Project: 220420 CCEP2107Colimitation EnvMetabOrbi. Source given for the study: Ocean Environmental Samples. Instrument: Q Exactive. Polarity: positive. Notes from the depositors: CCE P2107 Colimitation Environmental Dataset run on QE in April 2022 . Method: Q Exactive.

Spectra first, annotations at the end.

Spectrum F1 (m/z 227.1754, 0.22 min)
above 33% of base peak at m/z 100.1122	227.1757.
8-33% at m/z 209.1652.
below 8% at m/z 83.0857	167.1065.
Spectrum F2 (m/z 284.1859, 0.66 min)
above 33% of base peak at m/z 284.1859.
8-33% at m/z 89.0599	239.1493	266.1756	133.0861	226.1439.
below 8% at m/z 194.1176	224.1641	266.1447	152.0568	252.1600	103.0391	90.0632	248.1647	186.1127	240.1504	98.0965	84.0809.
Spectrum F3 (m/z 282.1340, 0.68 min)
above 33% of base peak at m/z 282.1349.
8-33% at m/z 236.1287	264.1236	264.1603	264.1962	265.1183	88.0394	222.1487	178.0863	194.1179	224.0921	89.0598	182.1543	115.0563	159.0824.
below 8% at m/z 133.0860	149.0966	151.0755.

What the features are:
F1 (227.1754): The ion is C12H23N2O2+.
Peak formulas, by exact mass: 227.1757: C12H23N2O2+ (precursor); 209.1652: C12H21N2O+ (loss of H2O); 167.1065: C10H15O2+ (loss of C2H8N2); 100.1122: C6H14N+; 83.0857: C6H11+
F2 (284.1859): The ion is C15H26NO4+.
Peak formulas, by exact mass: 284.1859: C15H26NO4+ (precursor); 266.1756: C15H24NO3+ (loss of H2O); 252.1600: C14H22NO3+ (loss of CH4O); 248.1647: C15H22NO2+ (loss of 2 H2O); 226.1439: C12H20NO3+ (loss of C3H6O); 224.1641: C13H22NO2+ (loss of C2H4O2); 194.1176: C11H16NO2+ (loss of C4H10O2); 186.1127: C9H16NO3+ (loss of C6H10O); 103.0391: C4H7O3+; 98.0965: C6H12N+; 84.0809: C5H10N+
F3 (282.1340): The ion is C14H20NO5+.
Peak formulas, by exact mass: 282.1349: C14H20NO5+ (precursor); 264.1236: C14H18NO4+ (loss of H2O); 236.1287: C13H18NO3+ (loss of CH2O2); 224.0921: C11H14NO4+ (loss of C3H6O); 194.1179: C11H16NO2+ (loss of C3H4O3); 182.1543: C11H20NO+ (loss of C3O4); 178.0863: C10H12NO2+; 151.0755: C9H11O2+; 149.0966: C10H13O+; 133.0860: C6H13O3+; 89.0598: C4H9O2+; 88.0394: C3H6NO2+
